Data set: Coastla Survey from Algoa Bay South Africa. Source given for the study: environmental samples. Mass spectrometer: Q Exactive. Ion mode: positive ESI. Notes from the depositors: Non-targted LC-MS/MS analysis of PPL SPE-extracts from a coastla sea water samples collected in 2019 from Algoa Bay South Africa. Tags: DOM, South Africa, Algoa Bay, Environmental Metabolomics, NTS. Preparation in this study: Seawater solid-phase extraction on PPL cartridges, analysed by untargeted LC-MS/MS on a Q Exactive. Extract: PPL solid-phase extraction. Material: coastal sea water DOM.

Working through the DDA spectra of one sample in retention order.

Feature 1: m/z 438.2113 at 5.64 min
107.086 = 13 "C8H11+",
147.080 = 12 "C10H11O+",
151.076 = 14 "C9H11O2+",
175.112 = 12 "C12H15O+",
189.091 = 12 "C12H13O2+",
203.107 = 13 "C13H15O2+",
255.138 = 13 "C17H19O2+",
269.118 = 16,
269.152 = 16,
271.133 = 14 "C17H19O3+",
283.133 = 13,
287.128 = 13 "C17H19O4+",
293.153 = 12 "C20H21O2+",
297.149 = 18 "C19H21O3+",
311.164 = 21 "C20H23O3+",
313.143 = 15,
315.159 = 20 "C19H23O4+",
329.138 = 16 "C19H21O5+",
329.176 = 15 "C20H25O4+",
339.122 = 13,
339.159 = 32 "C21H23O4+ loss of CH9NO4",
341.175 = 13 "C21H25O4+ loss of CH7NO4",
343.154 = 20 "C20H23O5+ loss of C2H9NO3",
357.132 = 26,
357.170 = 52 "C21H25O5+ loss of CH7NO3",
361.164 = 13 "C20H25O6+ loss of C2H7NO2",
367.154 = 21 "C22H23O5+ loss of H9NO3",
375.143 = 30,
375.181 = 35 "C21H27O6+ loss of CH5NO2",
385.126 = 20,
385.165 = 49 "C22H25O6+ loss of 2 H2O + NH3",
385.211 = 16 "C19H31NO7+•",
403.136 = 40,
403.175 = 100 "C22H27O7+ loss of H2O + NH3",
421.145 = 30,
421.194 = 47
Result: Ion C22H32NO8+, likely [M+NH4]+ of C22H28O8; structure open. Confidence 0.93.

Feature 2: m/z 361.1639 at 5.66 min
107.086 = 10 "C8H11+",
109.065 = 10 "C7H9O+",
119.086 = 13 "C9H11+",
149.096 = 11 "C10H13O+",
159.080 = 12 "C11H11O+",
161.096 = 10 "C11H13O+",
171.117 = 11 "C13H15+",
173.096 = 12 "C12H13O+",
175.112 = 10 "C12H15O+",
185.096 = 10 "C13H13O+",
187.112 = 11 "C13H15O+",
199.112 = 13 "C14H15O+",
209.132 = 14 "C16H17+",
211.111 = 10 "C15H15O+",
213.127 = 12 "C15H17O+",
227.107 = 13 "C15H15O2+",
227.143 = 16 "C16H19O+",
237.127 = 13 "C17H17O+",
241.122 = 12,
251.143 = 14 "C18H19O+",
255.101 = 13 "C16H15O3+",
255.138 = 23 "C17H19O2+",
269.154 = 20 "C18H21O2+ loss of C2H4O4",
273.148 = 16 "C17H21O3+ loss of C3H4O3",
279.138 = 16 "C19H19O2+ loss of CH6O4",
283.133 = 17 "C18H19O3+ loss of C2H6O3",
297.113 = 13 "C18H17O4+ loss of C2H8O2",
297.149 = 41 "C19H21O3+ loss of CH2O2 + H2O",
301.144 = 17 "C18H21O4+ loss of C2H4O2",
315.123 = 14 "C18H19O5+ loss of C2H6O",
315.159 = 35 "C19H23O4+ loss of CH2O2",
325.144 = 27 "C20H21O4+ loss of 2 H2O",
343.117 = 15,
343.155 = 52 "C20H23O5+ loss of H2O",
343.191 = 10,
361.164 = 100 "precursor"
Result: Ion formula C20H25O6+; adduct and structure open. Confidence 1.00.

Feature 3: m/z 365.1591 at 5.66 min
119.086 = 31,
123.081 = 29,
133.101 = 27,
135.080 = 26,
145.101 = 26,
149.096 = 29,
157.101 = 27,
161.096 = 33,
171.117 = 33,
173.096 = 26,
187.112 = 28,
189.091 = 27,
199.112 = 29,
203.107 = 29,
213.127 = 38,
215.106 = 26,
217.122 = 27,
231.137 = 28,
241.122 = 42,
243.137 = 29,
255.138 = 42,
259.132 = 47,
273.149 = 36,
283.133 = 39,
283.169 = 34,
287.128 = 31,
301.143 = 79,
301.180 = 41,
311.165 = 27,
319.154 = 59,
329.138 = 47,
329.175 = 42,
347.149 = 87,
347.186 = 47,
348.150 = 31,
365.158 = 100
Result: Unassigned.

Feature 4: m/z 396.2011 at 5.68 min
171.117 = 11 "C13H15+",
185.132 = 14 "C14H17+",
199.112 = 12 "C14H15O+",
209.132 = 12 "C16H17+",
213.127 = 15 "C15H17O+",
215.107 = 13 "C14H15O2+",
217.122 = 13 "C14H17O2+",
227.107 = 11,
227.143 = 19,
229.121 = 12,
237.128 = 12 "C17H17O+",
241.122 = 19,
243.138 = 13 "C16H19O2+",
245.117 = 11,
255.138 = 34 "C17H19O2+",
259.133 = 14 "C16H19O3+",
269.154 = 20 "C18H21O2+",
273.149 = 27 "C17H21O3+",
283.131 = 22,
287.128 = 11 "C17H19O4+",
287.164 = 18 "C18H23O3+",
297.149 = 31 "C19H21O3+ loss of CH9NO4",
299.165 = 11 "C19H23O3+ loss of CH7NO4",
301.143 = 45,
315.123 = 20 "C18H19O5+ loss of C2H11NO2",
315.159 = 55 "C19H23O4+ loss of CH7NO3",
319.154 = 22 "C18H23O5+ loss of C2H7NO2",
325.143 = 18 "C20H21O4+ loss of H9NO3",
333.133 = 26 "C18H21O6+ loss of C2H9NO",
333.170 = 36 "C19H25O5+ loss of CH5NO2",
343.117 = 14,
343.154 = 57 "C20H23O5+ loss of 2 H2O + NH3",
361.127 = 33,
361.165 = 100 "C20H25O6+ loss of H2O + NH3",
379.137 = 38,
379.176 = 50 "C20H27O7+ loss of NH3"
Result: Ion C20H30NO7+, likely [M+NH4]+ of C20H26O7; structure open. Confidence 0.97.

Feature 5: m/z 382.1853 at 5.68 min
157.101 = 11 "C12H13+",
171.117 = 11 "C13H15+",
173.096 = 13 "C12H13O+",
199.112 = 11 "C14H15O+",
203.106 = 12 "C13H15O2+",
213.127 = 15 "C15H17O+",
227.143 = 11 "C16H19O+",
229.122 = 12 "C15H17O2+",
231.137 = 12,
241.122 = 16 "C16H17O2+",
245.117 = 12 "C15H17O3+",
245.154 = 13 "C16H21O2+",
255.138 = 26 "C17H19O2+",
257.154 = 15 "C17H21O2+",
259.133 = 18 "C16H19O3+",
273.149 = 26 "C17H21O3+",
283.133 = 28 "C18H19O3+ loss of CH9NO4",
283.169 = 14,
285.149 = 13 "C18H21O3+ loss of CH7NO4",
287.128 = 19 "C17H19O4+ loss of C2H9NO3",
301.144 = 64 "C18H21O4+ loss of CH7NO3",
301.180 = 23,
303.160 = 14 "C18H23O4+ loss of CH5NO3",
305.138 = 17 "C17H21O5+ loss of C2H7NO2",
311.128 = 11 "C19H19O4+ loss of H9NO3",
311.165 = 13,
319.117 = 11,
319.154 = 57 "C18H23O5+ loss of CH5NO2",
329.138 = 53 "C19H21O5+ loss of 2 H2O + NH3",
329.175 = 34,
347.112 = 11,
347.149 = 100 "C19H23O6+ loss of H2O + NH3",
347.186 = 32,
365.121 = 13,
365.159 = 70 "C19H25O7+ loss of NH3",
365.197 = 15
Result: Ion C19H28NO7+, likely [M+NH4]+ of C19H24O7; structure open. Confidence 0.97.

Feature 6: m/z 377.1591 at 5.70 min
107.086 = 14 "C8H11+",
109.065 = 12 "C7H9O+",
123.081 = 14 "C8H11O+",
133.101 = 12 "C10H13+",
135.081 = 14,
145.101 = 13 "C11H13+",
157.101 = 13 "C12H13+",
161.096 = 13 "C11H13O+",
173.096 = 13 "C12H13O+",
175.075 = 12 "C11H11O2+",
187.111 = 14 "C13H15O+",
199.112 = 15 "C14H15O+",
211.112 = 16 "C15H15O+",
215.106 = 13,
225.128 = 20 "C16H17O+",
229.122 = 18 "C15H17O2+",
239.143 = 16 "C17H19O+",
243.138 = 22 "C16H19O2+",
253.122 = 19 "C17H17O2+",
257.116 = 13,
267.138 = 20 "C18H19O2+",
269.154 = 16 "C18H21O2+",
271.133 = 23 "C17H19O3+",
285.148 = 27 "C18H21O3+ loss of C2H4O4",
295.133 = 19 "C19H19O3+ loss of CH6O4",
299.128 = 18 "C18H19O4+ loss of C2H6O3",
299.164 = 13 "C19H23O3+ loss of CH2O4",
313.143 = 37 "C19H21O4+ loss of CH2O2 + H2O",
313.180 = 19,
317.138 = 16 "C18H21O5+ loss of C2H4O2",
331.154 = 34 "C19H23O5+ loss of CH2O2",
341.138 = 30,
341.175 = 21,
359.149 = 55 "C20H23O6+ loss of H2O",
359.187 = 27,
377.158 = 100 "precursor"
Result: Ion formula C20H25O7+; adduct and structure open. Confidence 1.00.

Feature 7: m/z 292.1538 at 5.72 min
95.086 = 1 "C7H11+",
109.102 = 1 "C8H13+",
112.039 = 1 "C5H6NO2+",
123.117 = 4 "C9H15+",
124.039 = 14 "C6H6NO2+",
138.055 = 12 "C7H8NO2+",
150.055 = 1 "C8H8NO2+",
152.070 = 6 "C8H10NO2+",
164.070 = 1 "C9H10NO2+",
187.111 = 1 "C13H15O+",
190.086 = 2 "C11H12NO2+",
204.102 = 1 "C12H14NO2+ loss of C4H8O2",
246.149 = 17 "C15H20NO2+ loss of CH2O2",
256.133 = 1 "C16H18NO2+ loss of 2 H2O",
274.145 = 3 "C16H20NO3+ loss of H2O",
292.154 = 100 "precursor"
Result: Ion C16H22NO4+, likely [M+H]+ of C16H21NO4; structure open. Confidence 0.98.

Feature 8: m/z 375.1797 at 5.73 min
107.086 = 13 "C8H11+",
109.065 = 14 "C7H9O+",
135.080 = 16,
149.096 = 13 "C10H13O+",
175.112 = 15 "C12H15O+",
187.111 = 14,
199.112 = 14 "C14H15O+",
209.133 = 13 "C16H17+",
211.111 = 12 "C15H15O+",
213.128 = 16 "C15H17O+",
215.106 = 13,
223.112 = 14 "C16H15O+",
227.107 = 19 "C15H15O2+",
227.142 = 14,
241.122 = 20 "C16H17O2+",
251.143 = 16 "C18H19O+",
255.138 = 14 "C17H19O2+",
265.122 = 15,
269.117 = 22 "C17H17O3+",
269.153 = 26 "C18H21O2+",
271.133 = 12 "C17H19O3+",
283.133 = 19 "C18H19O3+ loss of C3H8O3",
283.169 = 13 "C19H23O2+ loss of C2H4O4",
287.128 = 13 "C17H19O4+ loss of C4H8O2",
293.153 = 13,
297.148 = 18 "C19H21O3+ loss of C2H6O3",
311.128 = 34 "C19H19O4+ loss of C2H8O2",
311.164 = 31 "C20H23O3+ loss of CH2O2 + H2O",
315.159 = 16 "C19H23O4+ loss of C2H4O2",
329.138 = 35 "C19H21O5+ loss of C2H6O",
329.175 = 29 "C20H25O4+ loss of CH2O2",
339.122 = 14,
339.159 = 32 "C21H23O4+ loss of 2 H2O",
357.132 = 41,
357.171 = 48 "C21H25O5+ loss of H2O",
375.181 = 100 "precursor"
Result: Ion formula C21H27O6+; adduct and structure open. Confidence 1.00.

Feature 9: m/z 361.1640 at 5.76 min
95.086 = 10 "C7H11+",
107.086 = 11 "C8H11+",
109.065 = 10 "C7H9O+",
119.086 = 12 "C9H11+",
123.081 = 10 "C8H11O+",
157.101 = 10,
161.096 = 11 "C11H13O+",
171.117 = 11 "C13H15+",
173.096 = 12 "C12H13O+",
185.132 = 10 "C14H17+",
187.111 = 10 "C13H15O+",
195.117 = 10 "C15H15+",
199.111 = 13 "C14H15O+",
209.132 = 11 "C16H17+",
213.092 = 10 "C14H13O2+",
213.127 = 13 "C15H17O+",
227.106 = 12 "C15H15O2+",
227.142 = 13,
237.128 = 12 "C17H17O+",
241.122 = 15,
251.144 = 14 "C18H19O+",
255.101 = 11,
255.138 = 25 "C17H19O2+",
269.154 = 23 "C18H21O2+ loss of C2H4O4",
279.138 = 12 "C19H19O2+ loss of CH6O4",
283.133 = 16 "C18H19O3+ loss of C2H6O3",
287.164 = 12 "C18H23O3+ loss of C2H2O3",
297.149 = 42 "C19H21O3+ loss of CH2O2 + H2O",
301.144 = 19 "C18H21O4+ loss of C2H4O2",
315.123 = 13 "C18H19O5+ loss of C2H6O",
315.159 = 42 "C19H23O4+ loss of CH2O2",
325.144 = 21 "C20H21O4+ loss of 2 H2O",
343.117 = 17,
343.155 = 54 "C20H23O5+ loss of H2O",
343.192 = 13,
361.164 = 100 "precursor"
Result: Ion formula C20H25O6+; adduct and structure open. Confidence 1.00.

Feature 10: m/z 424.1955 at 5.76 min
123.081 = 12 "C8H11O+",
155.070 = 12 "C8H11O3+",
163.075 = 12 "C10H11O2+",
173.081 = 17 "C8H13O4+",
173.096 = 12 "C12H13O+",
189.091 = 12 "C12H13O2+",
199.112 = 12 "C14H15O+",
203.106 = 13 "C13H15O2+",
227.107 = 13 "C15H15O2+",
239.143 = 14 "C17H19O+",
255.137 = 23,
269.153 = 15 "C18H21O2+",
279.138 = 13,
281.154 = 12 "C19H21O2+",
283.133 = 23 "C18H19O3+",
297.149 = 23 "C19H21O3+",
299.164 = 14 "C19H23O3+",
301.144 = 21 "C18H21O4+",
315.159 = 27 "C19H23O4+",
325.143 = 24 "C20H21O4+ loss of CH9NO4",
325.181 = 17,
327.159 = 12 "C20H23O4+ loss of CH7NO4",
329.139 = 16 "C19H21O5+ loss of C2H9NO3",
343.154 = 54 "C20H23O5+ loss of CH7NO3",
343.191 = 18,
347.149 = 16 "C19H23O6+ loss of C2H7NO2",
353.138 = 19,
353.175 = 14,
361.127 = 14,
361.165 = 48 "C20H25O6+ loss of CH5NO2",
371.149 = 49 "C21H23O6+ loss of 2 H2O + NH3",
371.186 = 31,
389.160 = 100 "C21H25O7+ loss of H2O + NH3",
389.197 = 32,
407.170 = 76 "C21H27O8+ loss of NH3",
424.199 = 23 "precursor"
Result: Ion C21H30NO8+, likely [M+NH4]+ of C21H26O8; structure open. Confidence 0.90.

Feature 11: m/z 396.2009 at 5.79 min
119.086 = 9 "C9H11+",
159.116 = 11 "C12H15+",
171.117 = 11 "C13H15+",
175.075 = 10 "C11H11O2+",
187.112 = 10 "C13H15O+",
213.128 = 11 "C15H17O+",
217.122 = 12 "C14H17O2+",
227.107 = 11,
227.142 = 16,
229.122 = 12,
241.122 = 13,
243.137 = 12,
245.117 = 14 "C15H17O3+",
245.153 = 10,
255.138 = 18 "C17H19O2+",
259.132 = 10,
269.117 = 10 "C17H17O3+",
269.154 = 25 "C18H21O2+",
271.133 = 10 "C17H19O3+",
273.148 = 18 "C17H21O3+",
287.128 = 14 "C17H19O4+",
287.164 = 18 "C18H23O3+",
297.148 = 30 "C19H21O3+ loss of CH9NO4",
301.144 = 18 "C18H21O4+ loss of C2H9NO3",
315.122 = 20,
315.159 = 53 "C19H23O4+ loss of CH7NO3",
319.154 = 15 "C18H23O5+ loss of C2H7NO2",
325.143 = 17,
333.132 = 27,
333.169 = 45 "C19H25O5+ loss of CH5NO2",
343.117 = 12,
343.154 = 54 "C20H23O5+ loss of 2 H2O + NH3",
361.126 = 38,
361.164 = 100 "C20H25O6+ loss of H2O + NH3",
379.137 = 33,
379.176 = 56 "C20H27O7+ loss of NH3"
Result: Ion C20H30NO7+, likely [M+NH4]+ of C20H26O7; structure open. Confidence 0.97.

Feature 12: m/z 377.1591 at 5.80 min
99.044 = 15 "C5H7O2+",
107.086 = 15 "C8H11+",
135.081 = 14,
151.075 = 19 "C9H11O2+",
157.101 = 15 "C12H13+",
159.117 = 17 "C12H15+",
161.096 = 15 "C11H13O+",
173.096 = 18 "C12H13O+",
189.091 = 17 "C12H13O2+",
191.106 = 19 "C12H15O2+",
193.086 = 30 "C11H13O3+",
201.091 = 14 "C13H13O2+",
201.127 = 17 "C14H17O+",
211.112 = 15 "C15H15O+",
219.137 = 21,
225.127 = 21 "C16H17O+",
229.122 = 19 "C15H17O2+",
233.117 = 16,
243.138 = 22 "C16H19O2+",
253.122 = 16 "C17H17O2+",
261.149 = 24 "C16H21O3+",
267.138 = 17 "C18H19O2+",
271.133 = 30 "C17H19O3+",
285.149 = 24 "C18H21O3+ loss of C2H4O4",
289.144 = 15 "C17H21O4+ loss of C3H4O3",
295.133 = 21 "C19H19O3+ loss of CH6O4",
299.128 = 22 "C18H19O4+ loss of C2H6O3",
313.144 = 38 "C19H21O4+ loss of CH2O2 + H2O",
313.180 = 17,
317.139 = 21 "C18H21O5+ loss of C2H4O2",
331.154 = 39 "C19H23O5+ loss of CH2O2",
341.138 = 31 "C20H21O5+ loss of 2 H2O",
341.175 = 19,
359.149 = 68 "C20H23O6+ loss of H2O",
359.186 = 22,
377.159 = 100 "precursor"
Result: Ion formula C20H25O7+; adduct and structure open. Confidence 1.00.

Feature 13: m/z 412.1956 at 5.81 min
83.050 = 11 "C5H7O+",
123.080 = 13 "C8H11O+",
157.101 = 12 "C12H13+",
171.117 = 12 "C13H15+",
173.096 = 12 "C12H13O+",
175.112 = 11 "C12H15O+",
187.112 = 11 "C13H15O+",
201.127 = 10 "C14H17O+",
215.107 = 12 "C14H15O2+",
229.122 = 12 "C15H17O2+",
243.138 = 13 "C16H19O2+",
261.148 = 12 "C16H21O3+",
267.138 = 12 "C18H19O2+",
269.154 = 10 "C18H21O2+",
271.133 = 18 "C17H19O3+",
285.149 = 21 "C18H21O3+",
289.144 = 21 "C17H21O4+",
303.159 = 17 "C18H23O4+",
313.144 = 28 "C19H21O4+ loss of CH9NO4",
313.180 = 11,
315.159 = 12 "C19H23O4+ loss of CH7NO4",
317.138 = 19 "C18H21O5+ loss of C2H9NO3",
331.154 = 53 "C19H23O5+ loss of CH7NO3",
331.191 = 14,
335.149 = 12 "C18H23O6+ loss of C2H7NO2",
341.138 = 17 "C20H21O5+ loss of H9NO3",
341.175 = 10,
349.127 = 14,
349.165 = 46 "C19H25O6+ loss of CH5NO2",
359.148 = 53,
359.186 = 17,
377.121 = 14,
377.159 = 100 "C20H25O7+ loss of H2O + NH3",
377.196 = 12,
395.131 = 11,
395.172 = 51 "C20H27O8+ loss of NH3"
Result: Ion C20H30NO8+, likely [M+NH4]+ of C20H26O8; structure open. Confidence 0.97.

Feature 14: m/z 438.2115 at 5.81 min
109.065 = 14 "C7H9O+",
119.086 = 19 "C9H11+",
135.080 = 16,
161.096 = 13 "C11H13O+",
177.090 = 15 "C11H13O2+",
187.111 = 14 "C13H15O+",
211.112 = 13 "C15H15O+",
227.107 = 13 "C15H15O2+",
229.123 = 14 "C15H17O2+",
241.123 = 16 "C16H17O2+",
269.120 = 13,
269.153 = 16,
283.133 = 15,
295.169 = 13 "C20H23O2+",
297.148 = 24 "C19H21O3+",
301.143 = 14 "C18H21O4+",
311.164 = 23 "C20H23O3+",
315.159 = 19,
329.138 = 15 "C19H21O5+",
329.171 = 16,
339.159 = 36 "C21H23O4+ loss of CH9NO4",
339.196 = 14,
343.154 = 19 "C20H23O5+ loss of C2H9NO3",
357.132 = 24,
357.170 = 58 "C21H25O5+ loss of CH7NO3",
367.152 = 21,
367.190 = 13,
375.142 = 28,
375.181 = 38 "C21H27O6+ loss of CH5NO2",
385.164 = 67,
385.203 = 16,
403.136 = 38,
403.175 = 100 "C22H27O7+ loss of H2O + NH3",
421.146 = 40,
421.195 = 51,
438.213 = 19 "precursor"
Result: Ion C22H32NO8+, likely [M+NH4]+ of C22H28O8; structure open. Confidence 0.95.

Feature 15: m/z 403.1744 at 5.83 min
93.070 = 8 "C7H9+",
105.070 = 8 "C8H9+",
107.086 = 9 "C8H11+",
109.065 = 8 "C7H9O+",
119.086 = 8 "C9H11+",
123.081 = 9 "C8H11O+",
135.081 = 9,
145.101 = 8 "C11H13+",
173.096 = 11 "C12H13O+",
177.091 = 9 "C11H13O2+",
185.096 = 8 "C13H13O+",
199.111 = 8,
225.128 = 8 "C16H17O+",
227.107 = 8 "C15H15O2+",
237.128 = 8 "C17H17O+",
251.143 = 8 "C18H19O+",
253.122 = 9 "C17H17O2+",
269.117 = 8 "C17H17O3+",
269.152 = 8,
279.138 = 9 "C19H19O2+",
293.154 = 10 "C20H21O2+",
297.148 = 16 "C19H21O3+",
311.164 = 10 "C20H23O3+ loss of C2H4O4",
321.149 = 10 "C21H21O3+ loss of CH6O4",
325.144 = 8 "C20H21O4+ loss of C2H6O3",
339.159 = 20 "C21H23O4+ loss of CH2O2 + H2O",
339.195 = 11,
343.153 = 8,
357.133 = 9,
357.170 = 16 "C21H25O5+ loss of CH2O2",
367.154 = 14 "C22H23O5+ loss of 2 H2O",
367.193 = 11,
385.126 = 14,
385.166 = 39 "C22H25O6+ loss of H2O",
385.203 = 9,
403.174 = 100 "precursor"
Result: Ion formula C22H27O7+; adduct and structure open. Confidence 0.99.

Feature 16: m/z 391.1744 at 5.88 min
95.086 = 14 "C7H11+",
107.086 = 15 "C8H11+",
119.086 = 13 "C9H11+",
123.080 = 14 "C8H11O+",
135.080 = 14,
149.023 = 87 "C8H5O3+",
159.117 = 13 "C12H15+",
161.096 = 15 "C11H13O+",
171.117 = 15 "C13H15+",
173.096 = 15 "C12H13O+",
177.091 = 14 "C11H13O2+",
183.116 = 13,
187.111 = 17 "C13H15O+",
199.112 = 14 "C14H15O+",
201.127 = 13 "C14H17O+",
215.107 = 14 "C14H15O2+",
225.127 = 16 "C16H17O+",
229.122 = 14 "C15H17O2+",
239.143 = 14 "C17H19O+",
241.122 = 13 "C16H17O2+",
267.138 = 18 "C18H19O2+",
281.154 = 15 "C19H21O2+",
285.149 = 24 "C18H21O3+",
299.164 = 19 "C19H23O3+ loss of C2H4O4",
309.149 = 20 "C20H21O3+ loss of CH6O4",
313.144 = 16 "C19H21O4+ loss of C2H6O3",
327.159 = 35 "C20H23O4+ loss of CH2O2 + H2O",
331.154 = 20 "C19H23O5+ loss of C2H4O2",
345.170 = 26 "C20H25O5+ loss of CH2O2",
355.154 = 29 "C21H23O5+ loss of 2 H2O",
355.191 = 15,
373.125 = 14,
373.165 = 55 "C21H25O6+ loss of H2O",
373.203 = 18,
374.163 = 13,
391.174 = 100 "precursor"
Result: Ion formula C21H27O7+; adduct and structure open. Confidence 1.00.

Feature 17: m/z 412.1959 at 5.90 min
83.050 = 100 "C5H7O+",
123.081 = 12 "C8H11O+",
135.080 = 12,
157.101 = 17 "C12H13+",
159.117 = 12 "C12H15+",
187.111 = 13 "C13H15O+",
189.091 = 14 "C12H13O2+",
213.091 = 12 "C14H13O2+",
215.106 = 14 "C14H15O2+",
229.122 = 11 "C15H17O2+",
231.101 = 15 "C14H15O3+",
243.137 = 16,
257.152 = 15,
259.096 = 20,
267.137 = 11,
271.133 = 16 "C17H19O3+",
277.106 = 20,
285.148 = 20 "C18H21O3+",
287.164 = 13 "C18H23O3+",
289.143 = 19 "C17H21O4+",
303.159 = 23,
313.143 = 31,
313.180 = 13,
315.159 = 12 "C19H23O4+ loss of CH7NO4",
317.138 = 17 "C18H21O5+ loss of C2H9NO3",
331.154 = 49 "C19H23O5+ loss of CH7NO3",
331.190 = 13,
335.148 = 14,
341.137 = 18,
341.175 = 13,
349.164 = 49 "C19H25O6+ loss of CH5NO2",
359.148 = 53,
359.186 = 22,
377.159 = 90,
377.197 = 17,
395.171 = 56 "C20H27O8+ loss of NH3"
Result: Ion C20H30NO8+, likely [M+NH4]+ of C20H26O8; structure open. Confidence 0.95.

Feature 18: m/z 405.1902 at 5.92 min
95.086 = 14 "C7H11+",
105.070 = 13 "C8H9+",
107.086 = 17 "C8H11+",
109.065 = 15 "C7H9O+",
119.086 = 15 "C9H11+",
123.081 = 15 "C8H11O+",
133.101 = 15 "C10H13+",
135.080 = 18,
145.102 = 13 "C11H13+",
149.096 = 13 "C10H13O+",
157.101 = 13 "C12H13+",
173.096 = 16 "C12H13O+",
175.112 = 14 "C12H15O+",
189.091 = 13 "C12H13O2+",
199.112 = 13 "C14H15O+",
215.107 = 13 "C14H15O2+",
225.127 = 14 "C16H17O+",
227.107 = 13 "C15H15O2+",
229.122 = 15 "C15H17O2+",
239.143 = 13 "C17H19O+",
243.138 = 13 "C16H19O2+",
253.158 = 13,
281.154 = 19 "C19H21O2+",
295.169 = 14 "C20H23O2+",
299.164 = 23 "C19H23O3+",
313.143 = 13 "C19H21O4+ loss of C3H8O3",
323.164 = 19 "C21H23O3+ loss of CH6O4",
327.159 = 16 "C20H23O4+ loss of C2H6O3",
341.139 = 13 "C20H21O5+ loss of C2H8O2",
341.175 = 33 "C21H25O4+ loss of CH2O2 + H2O",
359.147 = 18,
359.186 = 24 "C21H27O5+ loss of CH2O2",
369.169 = 34 "C22H25O5+ loss of 2 H2O",
387.141 = 28,
387.180 = 55 "C22H27O6+ loss of H2O",
405.190 = 100 "precursor"
Result: Ion C22H29O7+, likely [M+H]+ of C22H28O7; structure open. Confidence 0.82.
